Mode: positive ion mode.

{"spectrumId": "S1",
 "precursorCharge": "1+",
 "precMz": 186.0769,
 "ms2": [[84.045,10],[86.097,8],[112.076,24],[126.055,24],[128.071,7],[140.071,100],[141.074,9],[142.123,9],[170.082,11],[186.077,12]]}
Ion formula C8H12NO4+; adduct and structure open. Retention 0.4 min.
Peak formulas, by exact mass: 186.077: precursor; 140.071: C7H10NO2+ loss of CH2O2; 128.071: C6H10NO2+ loss of C2H2O2; 126.055: C6H8NO2+ loss of C2H4O2; 112.076: C6H10NO+ loss of C2H2O3; 86.097: C5H12N+ loss of C3O4; 84.045: C4H6NO+ loss of C4H6O3

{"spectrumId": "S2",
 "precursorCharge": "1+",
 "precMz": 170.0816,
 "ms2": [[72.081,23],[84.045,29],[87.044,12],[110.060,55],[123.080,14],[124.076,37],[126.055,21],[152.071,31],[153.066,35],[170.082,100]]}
Ion formula C8H12NO3+; adduct and structure open. Retention 0.4 min.
Peak formulas, by exact mass: 170.082: precursor; 152.071: C8H10NO2+ loss of H2O; 126.055: C6H8NO2+ loss of C2H4O; 124.076: C7H10NO+ loss of CH2O2; 110.060: C6H8NO+ loss of C2H4O2; 87.044: C4H7O2+ loss of C4H5NO; 84.045: C4H6NO+ loss of C4H6O2; 72.081: C4H10N+ loss of C4H2O3

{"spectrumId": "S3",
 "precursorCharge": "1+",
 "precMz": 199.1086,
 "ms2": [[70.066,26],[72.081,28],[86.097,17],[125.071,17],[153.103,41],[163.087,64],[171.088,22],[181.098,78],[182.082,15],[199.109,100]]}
Likely formula C9H14N2O3 ([M+H]+, ion C9H15N2O3+). Retention 0.4 min.
Peak formulas, by exact mass: 199.109: precursor; 182.082: C9H12NO3+ loss of NH3; 181.098: C9H13N2O2+ loss of H2O; 163.087: C9H11N2O+ loss of 2 H2O; 153.103: C8H13N2O+ loss of CH2O2; 125.071: C6H9N2O+ loss of C3H6O2; 86.097: C5H12N+ loss of C4H3NO3; 72.081: C4H10N+ loss of C5H5NO3; 70.066: C4H8N+ loss of C5H7NO3
Candidates for C9H14N2O3 [M+H]+, with the chance of each: 2-Methyl-3-(2',3',4'-trihydroxybutyl)pyrazine, Cc1nccnc1CC(O)C(O)CO 0.08; 4-(6-methylpyrazin-2-yl)butane-1,2,3-triol, Cc1cncc(CC(O)C(O)CO)n1 0.04; something else 0.88

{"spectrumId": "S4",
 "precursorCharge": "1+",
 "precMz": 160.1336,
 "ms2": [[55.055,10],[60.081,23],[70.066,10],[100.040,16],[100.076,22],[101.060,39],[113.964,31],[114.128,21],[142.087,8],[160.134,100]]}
Ion formula C8H18NO2+; adduct and structure open. Retention 0.5 min.
Peak formulas, by exact mass: 160.134: precursor; 114.128: C7H16N+ loss of CH2O2; 101.060: C5H9O2+ loss of C3H9N; 100.076: C5H10NO+ loss of C3H8O; 70.066: C4H8N+ loss of C4H10O2; 60.081: C3H10N+ loss of C5H8O2; 55.055: C4H7+ loss of C4H11NO2

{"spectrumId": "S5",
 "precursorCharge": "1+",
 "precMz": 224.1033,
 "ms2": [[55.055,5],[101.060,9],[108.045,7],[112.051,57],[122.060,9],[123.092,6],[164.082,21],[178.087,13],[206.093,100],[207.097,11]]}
Likely formula C10H13N3O3 ([M+H]+, ion C10H14N3O3+). Retention 0.5 min.
Peak formulas, by exact mass: 206.093: C10H12N3O2+ loss of H2O; 164.082: C8H10N3O+ loss of C2H4O2; 123.092: C7H11N2+ loss of C3H3NO3; 122.060: C7H8NO+ loss of C3H6N2O2; 112.051: C4H6N3O+ loss of C6H8O2; 108.045: C6H6NO+ loss of C4H8N2O2; 101.060: C5H9O2+ loss of C5H5N3O; 55.055: C4H7+ loss of C6H7N3O3

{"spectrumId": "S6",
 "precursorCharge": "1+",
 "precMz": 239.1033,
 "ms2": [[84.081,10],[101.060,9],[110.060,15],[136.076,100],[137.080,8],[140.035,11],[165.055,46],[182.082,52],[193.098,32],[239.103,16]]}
C11H14N2O4, [M+H]+: Gly-Tyr or an isomer (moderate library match). NCC(=O)NC(Cc1ccc(O)cc1)C(=O)O. Belongs to Carboxylic acids and derivatives. Retention 0.5 min.
Peak formulas, by exact mass: 239.103: precursor; 193.098: C10H13N2O2+ loss of CH2O2; 182.082: C9H12NO3+ loss of C2H3NO; 165.055: C9H9O3+ loss of C2H6N2O; 140.035: C6H6NO3+ loss of C5H9NO; 136.076: C8H10NO+ loss of C3H5NO3; 84.081: C5H10N+ loss of C6H5NO4

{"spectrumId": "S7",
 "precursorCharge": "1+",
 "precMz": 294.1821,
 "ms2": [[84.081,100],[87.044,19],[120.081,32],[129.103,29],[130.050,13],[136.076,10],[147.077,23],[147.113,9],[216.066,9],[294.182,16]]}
Ion formula C15H24N3O3+; adduct and structure open. Likely class: Carboxylic acids and derivatives. Retention 0.5 min.
Peak formulas, by exact mass: 294.182: precursor; 147.113: C6H15N2O2+ loss of C9H9NO; 147.077: C5H11N2O3+ loss of C10H13N; 136.076: C8H10NO+ loss of C7H14N2O2; 130.050: C5H8NO3+ loss of C10H16N2; 129.103: C6H13N2O+ loss of C9H11NO2; 120.081: C8H10N+ loss of C7H14N2O3; 87.044: C4H7O2+; 84.081: C5H10N+

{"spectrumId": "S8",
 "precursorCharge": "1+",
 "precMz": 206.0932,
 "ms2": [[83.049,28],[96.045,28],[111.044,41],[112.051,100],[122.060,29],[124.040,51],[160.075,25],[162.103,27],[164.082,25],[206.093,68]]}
Ion formula C10H12N3O2+; adduct and structure open. Another ion of the same compound would help confirm this. Retention 0.5 min.
Peak formulas, by exact mass: 206.093: precursor; 164.082: C8H10N3O+ loss of C2H2O; 162.103: C9H12N3+ loss of CO2; 124.040: C6H6NO2+ loss of C4H6N2; 122.060: C7H8NO+ loss of C3H4N2O; 112.051: C4H6N3O+ loss of C6H6O; 111.044: C6H7O2+ loss of C4H5N3; 96.045: C5H6NO+ loss of C5H6N2O; 83.049: C5H7O+ loss of C5H5N3O

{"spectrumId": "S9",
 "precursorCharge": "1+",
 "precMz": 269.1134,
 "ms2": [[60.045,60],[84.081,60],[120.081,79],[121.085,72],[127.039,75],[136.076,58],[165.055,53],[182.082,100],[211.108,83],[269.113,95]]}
Ion formula C12H17N2O5+; adduct and structure open. Likely class: Carboxylic acids and derivatives. Retention 0.5 min.
Peak formulas, by exact mass: 269.113: precursor; 211.108: C10H15N2O3+ loss of C2H2O2; 182.082: C9H12NO3+ loss of C3H5NO2; 165.055: C9H9O3+ loss of C3H8N2O2; 136.076: C8H10NO+ loss of C4H7NO4; 127.039: C6H7O3+ loss of C6H10N2O2; 120.081: C8H10N+ loss of C4H7NO5; 84.081: C5H10N+ loss of C7H7NO5; 60.045: C2H6NO+

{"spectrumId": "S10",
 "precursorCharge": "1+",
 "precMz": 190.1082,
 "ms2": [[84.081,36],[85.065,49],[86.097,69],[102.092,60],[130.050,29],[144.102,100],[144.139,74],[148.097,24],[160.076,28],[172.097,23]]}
Ion formula C8H16NO4+; adduct and structure open. Likely class: Carboxylic acids and derivatives. Retention 0.5 min.
Peak formulas, by exact mass: 172.097: C8H14NO3+ loss of H2O; 148.097: C6H14NO3+ loss of C2H2O; 144.102: C7H14NO2+ loss of CH2O2; 130.050: C5H8NO3+ loss of C3H8O; 102.092: C5H12NO+ loss of C3H4O3; 86.097: C5H12N+ loss of C3H4O4; 85.065: C5H9O+ loss of C3H7NO3; 84.081: C5H10N+ loss of C3H6O4

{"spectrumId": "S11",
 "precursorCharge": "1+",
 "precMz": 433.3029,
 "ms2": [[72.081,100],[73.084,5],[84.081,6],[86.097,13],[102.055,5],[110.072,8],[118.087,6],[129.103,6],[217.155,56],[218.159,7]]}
Ion formula C20H41N4O6+; adduct and structure open. Likely class: Carboxylic acids and derivatives. Retention 0.5 min.
Peak formulas, by exact mass: 217.155: C10H21N2O3+; 129.103: C6H13N2O+; 118.087: C5H12NO2+; 110.072: C5H8N3+; 102.055: C4H8NO2+; 86.097: C5H12N+; 84.081: C5H10N+; 72.081: C4H10N+

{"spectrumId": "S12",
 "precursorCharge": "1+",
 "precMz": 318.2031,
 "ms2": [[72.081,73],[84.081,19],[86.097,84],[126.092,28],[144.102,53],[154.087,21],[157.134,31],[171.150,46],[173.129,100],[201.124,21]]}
Likely formula C14H27N3O5 ([M+H]+, ion C14H28N3O5+). Likely class: Polypeptides. Retention 0.5 min.
Peak formulas, by exact mass: 201.124: C9H17N2O3+ loss of C5H11NO2; 173.129: C8H17N2O2+ loss of C6H11NO3; 171.150: C9H19N2O+ loss of C5H9NO4; 157.134: C8H17N2O+ loss of C6H11NO4; 154.087: C8H12NO2+ loss of C6H16N2O3; 144.102: C7H14NO2+ loss of C7H14N2O3; 126.092: C7H12NO+ loss of C7H16N2O4; 86.097: C5H12N+; 84.081: C5H10N+; 72.081: C4H10N+

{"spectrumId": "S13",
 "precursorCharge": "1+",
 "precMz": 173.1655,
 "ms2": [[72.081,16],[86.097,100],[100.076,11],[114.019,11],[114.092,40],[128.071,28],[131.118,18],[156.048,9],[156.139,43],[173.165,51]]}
Likely formula C9H20N2O ([M+H]+, ion C9H21N2O+). Likely class: Carboximidic acids and derivatives. Retention 0.5 min.
Peak formulas, by exact mass: 173.165: precursor; 156.139: C9H18NO+ loss of NH3; 131.118: C6H15N2O+ loss of C3H6; 114.092: C6H12NO+ loss of C3H9N; 100.076: C5H10NO+ loss of C4H11N; 86.097: C5H12N+ loss of C4H9NO; 72.081: C4H10N+ loss of C5H11NO

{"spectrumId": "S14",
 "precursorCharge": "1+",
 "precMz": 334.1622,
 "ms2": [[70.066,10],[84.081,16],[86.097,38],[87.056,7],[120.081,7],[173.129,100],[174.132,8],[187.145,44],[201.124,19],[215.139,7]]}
Likely formula C13H23N3O7 ([M+H]+, ion C13H24N3O7+). Retention 0.5 min.
Peak formulas, by exact mass: 215.139: C10H19N2O3+ loss of C3H5NO4; 201.124: C9H17N2O3+ loss of C4H7NO4; 187.145: C9H19N2O2+ loss of C4H5NO5; 173.129: C8H17N2O2+ loss of C5H7NO5; 120.081: C8H10N+; 87.056: C3H7N2O+; 86.097: C5H12N+; 84.081: C5H10N+; 70.066: C4H8N+

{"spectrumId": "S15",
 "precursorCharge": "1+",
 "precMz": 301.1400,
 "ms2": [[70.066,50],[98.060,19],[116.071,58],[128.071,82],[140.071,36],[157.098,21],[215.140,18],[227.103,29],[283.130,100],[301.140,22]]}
Likely formula C13H20N2O6 ([M+H]+, ion C13H21N2O6+). Retention 0.5 min.
Peak formulas, by exact mass: 301.140: precursor; 283.130: C13H19N2O5+ loss of H2O; 227.103: C10H15N2O4+ loss of C3H6O2; 215.140: C10H19N2O3+ loss of C3H2O3; 157.098: C7H13N2O2+ loss of C6H8O4; 140.071: C7H10NO2+ loss of C6H11NO4; 128.071: C6H10NO2+ loss of C7H11NO4; 116.071: C5H10NO2+ loss of C8H11NO4; 98.060: C5H8NO+; 70.066: C4H8N+

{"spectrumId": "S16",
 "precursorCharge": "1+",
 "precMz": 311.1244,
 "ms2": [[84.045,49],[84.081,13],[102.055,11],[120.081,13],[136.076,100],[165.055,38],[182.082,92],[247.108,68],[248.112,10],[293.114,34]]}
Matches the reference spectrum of alpha-Glutamyl-Tyrosine. Formula C14H18N2O6, ion [M+H]+, structure NC(CCC(=O)O)C(=O)NC(Cc1ccc(O)cc1)C(=O)O. Belongs to Organic acids and derivatives / Carboxylic acids and derivatives. Retention 0.5 min.
Peak formulas, by exact mass: 293.114: C14H17N2O5+ loss of H2O; 247.108: C13H15N2O3+ loss of CH2O2 + H2O; 182.082: C9H12NO3+ from *NC(Cc1ccc(O)cc1)C(=O)O; 165.055: C9H9O3+ from *C(Cc1ccc(O)cc1)C(=O)O; 136.076: C8H10NO+ tyrosine immonium; 120.081: C8H10N+ phenylalanine immonium; 102.055: C4H8NO2+ from *C(N)CCC(=O)O; 84.081: C5H10N+; 84.045: C4H6NO+

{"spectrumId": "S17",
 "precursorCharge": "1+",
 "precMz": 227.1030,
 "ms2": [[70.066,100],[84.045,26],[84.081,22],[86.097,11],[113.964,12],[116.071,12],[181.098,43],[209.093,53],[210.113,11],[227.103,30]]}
Ion formula C10H15N2O4+; adduct and structure open. Likely class: Carboxylic acids and derivatives. Retention 0.5 min.
Peak formulas, by exact mass: 227.103: precursor; 209.093: C10H13N2O3+ loss of H2O; 181.098: C9H13N2O2+ loss of CH2O2; 116.071: C5H10NO2+ loss of C5H5NO2; 86.097: C5H12N+ loss of C5H3NO4; 84.081: C5H10N+ loss of C5H5NO4; 84.045: C4H6NO+ loss of C6H9NO3; 70.066: C4H8N+ loss of C6H7NO4

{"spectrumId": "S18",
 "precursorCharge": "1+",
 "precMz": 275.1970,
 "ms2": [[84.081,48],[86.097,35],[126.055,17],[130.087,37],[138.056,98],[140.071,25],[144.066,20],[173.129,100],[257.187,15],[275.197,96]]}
Likely formula C13H26N2O4 ([M+H]+, ion C13H27N2O4+). Likely class: Carboxylic acids and derivatives. Retention 0.5 min.
Peak formulas, by exact mass: 275.197: precursor; 257.187: C13H25N2O3+ loss of H2O; 173.129: C8H17N2O2+ loss of C5H10O2; 144.066: C6H10NO3+ loss of C7H17NO; 140.071: C7H10NO2+ loss of C6H17NO2; 138.056: C7H8NO2+ loss of C6H19NO2; 130.087: C6H12NO2+ loss of C7H15NO2; 126.055: C6H8NO2+ loss of C7H19NO2; 86.097: C5H12N+ loss of C8H15NO4; 84.081: C5H10N+ loss of C8H17NO4

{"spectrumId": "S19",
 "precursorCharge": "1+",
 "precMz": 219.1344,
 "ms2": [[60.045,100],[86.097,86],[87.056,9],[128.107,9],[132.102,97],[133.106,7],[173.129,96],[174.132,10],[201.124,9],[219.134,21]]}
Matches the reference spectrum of Serylleucine. Formula C9H18N2O4, ion [M+H]+, structure CC(C)CC(NC(=O)C(N)CO)C(=O)O. Alternative with the same formula: Ser-Ile (CCC(C)C(NC(=O)C(N)CO)C(=O)O). Belongs to Carboxylic acids and derivatives. Retention 0.5 min.
Peak formulas, by exact mass: 219.134: precursor; 201.124: C9H17N2O3+ loss of H2O; 173.129: C8H17N2O2+ loss of CH2O2; 132.102: C6H14NO2+ loss of C3H5NO2; 128.107: C7H14NO+ loss of C2H5NO3; 87.056: C3H7N2O+ loss of C6H12O3; 86.097: C5H12N+ loss of C4H7NO4; 60.045: C2H6NO+ loss of C7H13NO3

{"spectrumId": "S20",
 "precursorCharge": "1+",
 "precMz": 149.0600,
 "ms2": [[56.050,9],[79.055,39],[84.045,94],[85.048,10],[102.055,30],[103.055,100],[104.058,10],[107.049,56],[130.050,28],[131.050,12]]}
Likely formula C9H8O2 ([M+H]+, ion C9H9O2+). Retention 0.5 min.
Peak formulas, by exact mass: 131.050: C9H7O+ loss of H2O; 107.049: C7H7O+ loss of C2H2O; 103.055: C8H7+ loss of CH2O2; 79.055: C6H7+ loss of C3H2O2

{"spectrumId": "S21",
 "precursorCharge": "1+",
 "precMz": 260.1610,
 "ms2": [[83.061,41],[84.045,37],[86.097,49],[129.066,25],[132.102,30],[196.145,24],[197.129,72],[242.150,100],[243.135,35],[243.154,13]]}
Likely formula C11H21N3O4 ([M+H]+, ion C11H22N3O4+). Likely class: Carboxylic acids and derivatives. Retention 0.5 min.
Peak formulas, by exact mass: 243.135: C11H19N2O4+ loss of NH3; 242.150: C11H20N3O3+ loss of H2O; 197.129: C10H17N2O2+ loss of CH5NO2; 196.145: C10H18N3O+ loss of CH2O2 + H2O; 132.102: C6H14NO2+ loss of C5H8N2O2; 129.066: C5H9N2O2+ loss of C6H13NO2; 86.097: C5H12N+ loss of C6H10N2O4; 84.045: C4H6NO+ loss of C7H16N2O3; 83.061: C4H7N2+ loss of C7H15NO4
Candidates for C11H21N3O4 [M+H]+, with the chance of each: Gln-Ile, CCC(C)C(NC(=O)C(N)CCC(N)=O)C(=O)O 0.10; Gln-Leu, CC(C)CC(NC(=O)C(N)CCC(N)=O)C(=O)O 0.06; something else 0.84

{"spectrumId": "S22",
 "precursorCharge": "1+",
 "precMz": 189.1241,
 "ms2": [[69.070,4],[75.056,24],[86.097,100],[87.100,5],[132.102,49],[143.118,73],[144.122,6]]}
Likely formula C8H16N2O3 ([M+H]+, ion C8H17N2O3+). Likely class: Carboxylic acids and derivatives. Retention 0.6 min.
Peak formulas, by exact mass: 143.118: C7H15N2O+ loss of CH2O2; 132.102: C6H14NO2+ loss of C2H3NO; 86.097: C5H12N+ loss of C3H5NO3; 75.056: C2H7N2O+ loss of C6H10O2; 69.070: C5H9+ loss of C3H8N2O3
Candidates for C8H16N2O3 [M+H]+, with the chance of each: Gly-Ile, CCC(C)C(NC(=O)CN)C(=O)O 0.15; Gly-Leu, CC(C)CC(NC(=O)CN)C(=O)O 0.12; something else 0.73

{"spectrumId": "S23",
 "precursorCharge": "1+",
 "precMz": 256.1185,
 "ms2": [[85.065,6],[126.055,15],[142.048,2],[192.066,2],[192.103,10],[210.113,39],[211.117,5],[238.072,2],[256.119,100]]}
Likely formula C12H17NO5 ([M+H]+, ion C12H18NO5+). Likely class: Carboxylic acids and derivatives. Retention 0.6 min.
Peak formulas, by exact mass: 256.119: precursor; 210.113: C11H16NO3+ loss of CH2O2; 192.103: C11H14NO2+ loss of CH2O2 + H2O; 192.066: C10H10NO3+ loss of C2H8O2; 126.055: C6H8NO2+ loss of C6H10O3; 85.065: C5H9O+ loss of C7H9NO4

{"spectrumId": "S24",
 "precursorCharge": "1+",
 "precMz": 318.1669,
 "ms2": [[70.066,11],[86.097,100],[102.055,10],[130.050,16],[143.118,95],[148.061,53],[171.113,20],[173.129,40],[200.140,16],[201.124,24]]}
Likely formula C13H23N3O6 ([M+H]+, ion C13H24N3O6+). Likely class: Polypeptides. Retention 0.6 min.
Peak formulas, by exact mass: 201.124: C9H17N2O3+ loss of C4H7NO3; 200.140: C9H18N3O2+ loss of C4H6O4; 173.129: C8H17N2O2+ loss of C5H7NO4; 171.113: C8H15N2O2+ loss of C5H9NO4; 148.061: C5H10NO4+ loss of C8H14N2O2; 143.118: C7H15N2O+ loss of C6H9NO5; 130.050: C5H8NO3+ loss of C8H16N2O3; 102.055: C4H8NO2+; 86.097: C5H12N+; 70.066: C4H8N+

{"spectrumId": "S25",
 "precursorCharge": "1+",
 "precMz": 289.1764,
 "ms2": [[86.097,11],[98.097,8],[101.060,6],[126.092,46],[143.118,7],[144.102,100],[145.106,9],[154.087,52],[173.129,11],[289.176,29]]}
Likely formula C13H24N2O5 ([M+H]+, ion C13H25N2O5+). Likely class: Carboxylic acids and derivatives. Retention 0.6 min.
Peak formulas, by exact mass: 289.176: precursor; 173.129: C8H17N2O2+ loss of C5H8O3; 154.087: C8H12NO2+ loss of C5H13NO3; 144.102: C7H14NO2+ loss of C6H11NO3; 143.118: C7H15N2O+ loss of C6H10O4; 126.092: C7H12NO+ loss of C6H13NO4; 101.060: C5H9O2+ loss of C8H16N2O3; 98.097: C6H12N+ loss of C7H13NO5; 86.097: C5H12N+

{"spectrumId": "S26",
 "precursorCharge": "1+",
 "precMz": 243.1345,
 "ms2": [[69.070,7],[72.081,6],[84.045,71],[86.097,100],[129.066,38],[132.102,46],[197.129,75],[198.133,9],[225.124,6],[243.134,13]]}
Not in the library, but it fragments like Pyroglutamylvaline (CC(C)C(NC(=O)C1CCC(=O)N1)C(=O)O) offset by +14.0157 = +CH2. So [M+H]+ of C11H18N2O4. Most simply one more CH2 (methylated form or homolog), position undetermined. Treat the relationship as a lead only. Co-elutes with S21, which gives this ion as a fragment: possibly formed in the source. Retention 0.6 min.
Peak formulas, by exact mass: 243.134: precursor; 225.124: C11H17N2O3+ loss of H2O; 197.129: C10H17N2O2+ loss of CH2O2; 132.102: C6H14NO2+ loss of C5H5NO2; 129.066: C5H9N2O2+ loss of C6H10O2; 86.097: C5H12N+ loss of C6H7NO4; 84.045: C4H6NO+ loss of C7H13NO3; 72.081: C4H10N+ loss of C7H9NO4; 69.070: C5H9+ loss of C6H10N2O4

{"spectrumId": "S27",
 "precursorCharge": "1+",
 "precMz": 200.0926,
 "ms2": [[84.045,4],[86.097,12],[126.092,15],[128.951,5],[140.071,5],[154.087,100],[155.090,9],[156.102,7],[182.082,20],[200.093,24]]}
Best ion formula, uncertain: C9H14NO4+. Retention 0.6 min.
Peak formulas, by exact mass: 200.093: precursor; 182.082: C9H12NO3+ loss of H2O; 156.102: C8H14NO2+ loss of CO2; 154.087: C8H12NO2+ loss of CH2O2; 140.071: C7H10NO2+ loss of C2H4O2; 126.092: C7H12NO+ loss of C2H2O3; 86.097: C5H12N+ loss of C4H2O4; 84.045: C4H6NO+ loss of C5H8O3

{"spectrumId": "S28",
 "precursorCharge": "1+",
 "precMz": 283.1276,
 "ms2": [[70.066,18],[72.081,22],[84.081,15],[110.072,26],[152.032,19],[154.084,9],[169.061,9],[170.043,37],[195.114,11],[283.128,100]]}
Likely formula C11H20N2O5 ([M+Na]+, ion C11H20N2NaO5+). Likely class: Carboxylic acids and derivatives. Retention 0.6 min.
Peak formulas, by exact mass: 283.128: precursor; 195.114: C10H15N2O2+ loss of CH5NaO3; 170.043: C5H9NNaO4+ loss of C6H11NO; 169.061: C7H9N2O3+ loss of C4H11NaO2; 154.084: C6H13NNaO2+ loss of C5H7NO3; 152.032: C5H7NNaO3+ loss of C6H13NO2; 84.081: C5H10N+ loss of C6H10NNaO5; 72.081: C4H10N+; 70.066: C4H8N+

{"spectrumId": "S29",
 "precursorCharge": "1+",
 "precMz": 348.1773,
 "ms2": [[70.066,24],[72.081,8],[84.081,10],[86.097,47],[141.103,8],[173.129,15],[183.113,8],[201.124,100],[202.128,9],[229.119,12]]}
Likely formula C14H25N3O7 ([M+H]+, ion C14H26N3O7+). Likely class: Polypeptides. Retention 0.6 min.
Peak formulas, by exact mass: 229.119: C10H17N2O4+ loss of C4H9NO3; 201.124: C9H17N2O3+ loss of C5H9NO4; 183.113: C9H15N2O2+ loss of C5H11NO5; 173.129: C8H17N2O2+ loss of C6H9NO5; 141.103: C7H13N2O+; 86.097: C5H12N+; 84.081: C5H10N+; 72.081: C4H10N+; 70.066: C4H8N+
Candidates for C14H25N3O7 [M+H]+, with the chance of each: Asp-Leu-Thr, CC(C)CC(NC(=O)C(N)CC(=O)O)C(=O)NC(C(=O)O)C(C)O 0.13; Asp-Ile-Thr, CCC(C)C(NC(=O)C(N)CC(=O)O)C(=O)NC(C(=O)O)C(C)O 0.07; something else 0.80

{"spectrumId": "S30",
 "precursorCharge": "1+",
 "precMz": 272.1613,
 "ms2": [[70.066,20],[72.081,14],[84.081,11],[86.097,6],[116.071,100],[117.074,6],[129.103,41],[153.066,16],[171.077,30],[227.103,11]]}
Likely formula C12H21N3O4 ([M+H]+, ion C12H22N3O4+). Likely class: Carboxylic acids and derivatives. Retention 0.7 min.
Peak formulas, by exact mass: 227.103: C10H15N2O4+ loss of C2H7N; 171.077: C7H11N2O3+ loss of C5H11NO; 153.066: C7H9N2O2+ loss of C5H13NO2; 129.103: C6H13N2O+ loss of C6H9NO3; 116.071: C5H10NO2+ loss of C7H12N2O2; 86.097: C5H12N+ loss of C7H10N2O4; 84.081: C5H10N+ loss of C7H12N2O4; 72.081: C4H10N+; 70.066: C4H8N+
Candidates for C12H21N3O4 [M+H]+, with the chance of each: Gly-Val-Pro, CC(C)C(NC(=O)CN)C(=O)N1CCCC1C(=O)O 0.13; CCC(C)C(NC(N)=O)C(=O)N1CCCC1C(=O)O (in silico) 0.04; something else 0.83

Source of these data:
Source: Homo sapiens
Mass spectrometer: Q Exactive
Preparation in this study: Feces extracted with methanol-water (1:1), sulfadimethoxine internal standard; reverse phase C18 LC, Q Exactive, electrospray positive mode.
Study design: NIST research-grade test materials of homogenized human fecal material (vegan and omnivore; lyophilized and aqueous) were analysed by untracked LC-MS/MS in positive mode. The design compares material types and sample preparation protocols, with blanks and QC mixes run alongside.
This injection: material form: aqueous; material: feces; extract: methanol-water (1:1); method: Q Exactive, C18 reverse phase, positive mode; treatment: omnivore diet
Data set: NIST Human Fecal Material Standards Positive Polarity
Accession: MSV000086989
